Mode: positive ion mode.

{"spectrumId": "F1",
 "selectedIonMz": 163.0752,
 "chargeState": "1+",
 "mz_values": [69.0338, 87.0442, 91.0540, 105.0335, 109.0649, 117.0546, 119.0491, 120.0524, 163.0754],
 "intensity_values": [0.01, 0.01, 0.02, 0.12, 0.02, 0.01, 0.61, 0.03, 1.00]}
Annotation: Composition C10H11O2+; not identified further. May be an in-source fragment. (p = 1.00). Retention time: 4.3 min.
Assigned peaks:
  105.0335 = C7H5O+ (loss of C3H6O)
  119.0491 = C8H7O+ (loss of C2H4O)
  163.0754 = C10H11O2+ (precursor)

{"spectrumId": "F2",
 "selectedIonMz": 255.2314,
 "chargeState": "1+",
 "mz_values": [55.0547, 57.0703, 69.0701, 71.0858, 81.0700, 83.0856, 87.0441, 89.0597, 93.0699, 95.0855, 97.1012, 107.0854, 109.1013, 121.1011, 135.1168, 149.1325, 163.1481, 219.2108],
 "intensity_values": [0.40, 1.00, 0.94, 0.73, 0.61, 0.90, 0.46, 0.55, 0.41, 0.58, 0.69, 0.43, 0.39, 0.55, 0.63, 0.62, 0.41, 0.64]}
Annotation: Composition C16H31O2+; not identified further. Class: Fatty Acyls. (p = 1.00). Retention time: 4.2 min.
Assigned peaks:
  55.0547 = C4H7+
  57.0703 = C4H9+
  69.0701 = C5H9+
  71.0858 = C5H11+
  81.0700 = C6H9+
  83.0856 = C6H11+
  87.0441 = C4H7O2+
  93.0699 = C7H9+
  95.0855 = C7H11+
  97.1012 = C7H13+
  107.0854 = C8H11+
  109.1013 = C8H13+
  121.1011 = C9H13+
  135.1168 = C10H15+
  219.2108 = C16H27+ (loss of 2 H2O)

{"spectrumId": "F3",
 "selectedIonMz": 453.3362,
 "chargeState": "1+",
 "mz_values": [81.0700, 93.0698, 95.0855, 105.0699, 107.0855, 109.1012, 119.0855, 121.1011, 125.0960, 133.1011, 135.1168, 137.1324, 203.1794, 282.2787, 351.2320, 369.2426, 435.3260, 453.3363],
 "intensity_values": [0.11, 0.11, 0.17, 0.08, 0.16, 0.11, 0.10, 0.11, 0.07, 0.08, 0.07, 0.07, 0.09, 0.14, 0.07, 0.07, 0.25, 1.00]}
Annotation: Composition C30H45O3+; not identified further. (p = 1.00). Retention time: 4.2 min.
Assigned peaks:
  81.0700 = C6H9+
  93.0698 = C7H9+
  95.0855 = C7H11+
  105.0699 = C8H9+
  107.0855 = C8H11+
  109.1012 = C8H13+
  119.0855 = C9H11+
  121.1011 = C9H13+
  125.0960 = C8H13O+
  133.1011 = C10H13+
  135.1168 = C10H15+
  137.1324 = C10H17+
  203.1794 = C15H23+
  351.2320 = C24H31O2+
  369.2426 = C24H33O3+ (loss of C6H12)
  435.3260 = C30H43O2+ (loss of H2O)
  453.3363 = C30H45O3+ (precursor)

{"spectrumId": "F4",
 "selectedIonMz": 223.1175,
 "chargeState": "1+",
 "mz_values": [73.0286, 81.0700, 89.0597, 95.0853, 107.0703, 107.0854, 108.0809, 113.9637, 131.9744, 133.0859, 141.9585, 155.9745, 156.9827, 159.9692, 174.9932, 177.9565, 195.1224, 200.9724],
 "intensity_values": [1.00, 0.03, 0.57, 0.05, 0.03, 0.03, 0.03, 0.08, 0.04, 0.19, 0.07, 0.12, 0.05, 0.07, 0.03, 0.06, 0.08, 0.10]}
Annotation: Likely formula C9H18O6 ([M+H]+, ion C9H19O6+). Class: Carboxylic acids and derivatives. (p = 0.93). Retention time: 4.3 min.
Assigned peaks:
  73.0286 = C3H5O2+
  89.0597 = C4H9O2+
  95.0853 = C7H11+
  133.0859 = C6H13O3+ (loss of C3H6O3)
  195.1224 = C8H19O5+ (loss of CO)
Candidates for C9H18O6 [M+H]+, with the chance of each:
  2-[2-[2-(2-hydroxyethoxy)ethoxy]ethoxy]ethyl formate, O=COCCOCCOCCOCCO: 62%
  other: 38%

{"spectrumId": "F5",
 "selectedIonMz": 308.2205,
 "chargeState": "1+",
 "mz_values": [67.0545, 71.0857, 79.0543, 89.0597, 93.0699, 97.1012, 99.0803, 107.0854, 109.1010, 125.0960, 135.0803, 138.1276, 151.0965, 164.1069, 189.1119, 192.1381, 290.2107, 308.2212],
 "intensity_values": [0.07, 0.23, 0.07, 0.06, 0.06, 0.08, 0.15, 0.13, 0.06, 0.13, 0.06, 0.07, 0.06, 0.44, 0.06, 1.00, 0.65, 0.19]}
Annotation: Composition C18H30NO3+; not identified further. (p = 0.99). Retention time: 4.2 min.
Assigned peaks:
  67.0545 = C5H7+
  71.0857 = C5H11+
  79.0543 = C6H7+
  93.0699 = C7H9+
  97.1012 = C7H13+
  99.0803 = C6H11O+
  107.0854 = C8H11+
  109.1010 = C8H13+
  125.0960 = C8H13O+
  135.0803 = C9H11O+
  138.1276 = C9H16N+
  164.1069 = C10H14NO+
  192.1381 = C12H18NO+
  290.2107 = C18H28NO2+ (loss of H2O)
  308.2212 = C18H30NO3+ (precursor)

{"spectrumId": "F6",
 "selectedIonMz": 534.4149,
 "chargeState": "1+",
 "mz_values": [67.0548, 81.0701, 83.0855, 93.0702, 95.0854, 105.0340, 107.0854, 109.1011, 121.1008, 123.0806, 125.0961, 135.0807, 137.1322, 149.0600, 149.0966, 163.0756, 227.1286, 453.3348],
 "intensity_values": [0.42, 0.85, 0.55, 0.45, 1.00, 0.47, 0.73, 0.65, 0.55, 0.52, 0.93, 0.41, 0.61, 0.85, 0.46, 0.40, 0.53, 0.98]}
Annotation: Likely formula C32H52O5 ([M+NH4]+, ion C32H56NO5+). (p = 0.94). Retention time: 4.2 min.
Assigned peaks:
  67.0548 = C5H7+
  81.0701 = C6H9+
  83.0855 = C6H11+
  93.0702 = C7H9+
  95.0854 = C7H11+
  105.0340 = C7H5O+
  107.0854 = C8H11+
  109.1011 = C8H13+
  121.1008 = C9H13+
  123.0806 = C8H11O+
  125.0961 = C8H13O+
  135.0807 = C9H11O+
  137.1322 = C10H17+
  149.0600 = C9H9O2+
  149.0966 = C10H13O+
  163.0756 = C10H11O2+
  227.1286 = C12H19O4+
  453.3348 = C30H45O3+ (loss of C2H11NO2)

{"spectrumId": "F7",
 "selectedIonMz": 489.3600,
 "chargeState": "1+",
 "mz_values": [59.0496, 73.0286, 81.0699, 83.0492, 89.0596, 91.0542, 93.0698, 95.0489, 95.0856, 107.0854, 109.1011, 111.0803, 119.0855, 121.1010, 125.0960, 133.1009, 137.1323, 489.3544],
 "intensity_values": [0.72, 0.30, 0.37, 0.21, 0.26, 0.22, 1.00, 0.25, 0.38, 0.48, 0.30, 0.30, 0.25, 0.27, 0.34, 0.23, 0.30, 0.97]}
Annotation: Composition C30H49O5+; not identified further. (p = 0.99). Retention time: 4.2 min.
Assigned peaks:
  59.0496 = C3H7O+
  73.0286 = C3H5O2+
  81.0699 = C6H9+
  83.0492 = C5H7O+
  91.0542 = C7H7+
  93.0698 = C7H9+
  95.0489 = C6H7O+
  95.0856 = C7H11+
  107.0854 = C8H11+
  109.1011 = C8H13+
  111.0803 = C7H11O+
  119.0855 = C9H11+
  121.1010 = C9H13+
  125.0960 = C8H13O+
  133.1009 = C10H13+
  137.1323 = C10H17+
  489.3544 = C30H49O5+ (precursor)

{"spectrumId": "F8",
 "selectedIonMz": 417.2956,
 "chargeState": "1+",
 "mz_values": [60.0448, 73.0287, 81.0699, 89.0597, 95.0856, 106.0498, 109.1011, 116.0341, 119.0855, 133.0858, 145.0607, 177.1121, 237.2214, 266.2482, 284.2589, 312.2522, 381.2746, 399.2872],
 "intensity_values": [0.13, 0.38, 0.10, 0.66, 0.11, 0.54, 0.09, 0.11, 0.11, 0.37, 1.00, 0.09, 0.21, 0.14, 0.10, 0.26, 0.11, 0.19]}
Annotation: Likely formula C21H40N2O6 ([M+H]+, ion C21H41N2O6+). Class: Carboxylic acids and derivatives. (p = 0.99). Retention time: 4.2 min.
Assigned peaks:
  60.0448 = C2H6NO+
  73.0287 = C3H5O2+
  81.0699 = C6H9+
  95.0856 = C7H11+
  106.0498 = C3H8NO3+
  109.1011 = C8H13+
  116.0341 = C4H6NO3+
  119.0855 = C9H11+
  145.0607 = C5H9N2O3+
  237.2214 = C16H29O+
  266.2482 = C17H32NO+
  284.2589 = C17H34NO2+
  312.2522 = C18H34NO3+
  381.2746 = C21H37N2O4+ (loss of 2 H2O)
  399.2872 = C21H39N2O5+ (loss of H2O)

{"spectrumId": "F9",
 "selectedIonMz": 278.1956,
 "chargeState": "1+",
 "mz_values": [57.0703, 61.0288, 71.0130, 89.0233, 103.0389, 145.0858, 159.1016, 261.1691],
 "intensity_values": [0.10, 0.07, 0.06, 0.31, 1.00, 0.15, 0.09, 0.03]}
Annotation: Likely formula C13H24O5 ([M+NH4]+, ion C13H28NO5+). (p = 0.88). Retention time: 4.2 min.
Assigned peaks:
  57.0703 = C4H9+
  61.0288 = C2H5O2+
  71.0130 = C3H3O2+
  89.0233 = C3H5O3+
  103.0389 = C4H7O3+
  145.0858 = C7H13O3+
  159.1016 = C8H15O3+

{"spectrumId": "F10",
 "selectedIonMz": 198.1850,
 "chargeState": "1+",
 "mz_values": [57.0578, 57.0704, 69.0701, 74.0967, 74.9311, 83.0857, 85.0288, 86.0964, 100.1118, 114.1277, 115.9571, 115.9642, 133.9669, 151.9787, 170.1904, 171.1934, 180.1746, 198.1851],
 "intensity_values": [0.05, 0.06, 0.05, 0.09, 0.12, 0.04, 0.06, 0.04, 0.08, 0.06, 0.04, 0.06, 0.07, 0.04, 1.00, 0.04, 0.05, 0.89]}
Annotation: Composition C12H24NO+; not identified further. (p = 0.96). Retention time: 4.2 min.
Assigned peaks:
  57.0704 = C4H9+
  69.0701 = C5H9+
  74.0967 = C4H12N+
  100.1118 = C6H14N+ (loss of C6H10O)
  114.1277 = C7H16N+ (loss of C5H8O)
  170.1904 = C11H24N+ (loss of CO)
  180.1746 = C12H22N+ (loss of H2O)
  198.1851 = C12H24NO+ (precursor)

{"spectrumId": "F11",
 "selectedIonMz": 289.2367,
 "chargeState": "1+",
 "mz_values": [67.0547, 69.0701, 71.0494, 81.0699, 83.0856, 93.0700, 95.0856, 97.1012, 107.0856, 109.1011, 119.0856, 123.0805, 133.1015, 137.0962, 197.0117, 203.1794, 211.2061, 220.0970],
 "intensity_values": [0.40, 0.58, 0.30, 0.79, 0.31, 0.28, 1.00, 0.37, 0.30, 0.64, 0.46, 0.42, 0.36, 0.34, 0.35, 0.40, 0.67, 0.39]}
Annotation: Likely formula C16H32O4 ([M+H]+, ion C16H33O4+). (p = 0.95). Retention time: 4.2 min.
Assigned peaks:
  67.0547 = C5H7+
  69.0701 = C5H9+
  71.0494 = C4H7O+
  81.0699 = C6H9+
  83.0856 = C6H11+
  93.0700 = C7H9+
  95.0856 = C7H11+
  97.1012 = C7H13+
  107.0856 = C8H11+
  109.1011 = C8H13+
  119.0856 = C9H11+
  123.0805 = C8H11O+
  133.1015 = C10H13+
  137.0962 = C9H13O+
  203.1794 = C15H23+ (loss of CH10O4)
  211.2061 = C14H27O+ (loss of C2H6O3)

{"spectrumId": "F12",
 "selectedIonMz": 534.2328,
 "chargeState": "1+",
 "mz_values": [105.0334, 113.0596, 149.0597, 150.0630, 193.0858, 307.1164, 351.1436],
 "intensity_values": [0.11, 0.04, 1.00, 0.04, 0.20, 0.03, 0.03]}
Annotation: Likely formula C27H32O10 ([M+NH4]+, ion C27H36NO10+). Class: Benzene and substituted derivatives. (p = 0.97). Retention time: 4.3 min.
Assigned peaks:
  105.0334 = C7H5O+
  149.0597 = C9H9O2+
  193.0858 = C11H13O3+
Candidates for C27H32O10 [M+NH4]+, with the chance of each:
  O=C(CCCC(=O)OCCOCCOC(=O)c1ccccc1)OCCOCCOC(=O)c1ccccc1 (in silico): 20%
  other: 80%

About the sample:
Source given for the study: environmental samples
Instrument: Q Exactive
Preparation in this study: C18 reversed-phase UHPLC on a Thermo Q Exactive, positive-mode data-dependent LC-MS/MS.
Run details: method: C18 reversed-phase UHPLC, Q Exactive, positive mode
Project: EMP 500 Metabolomics
MassIVE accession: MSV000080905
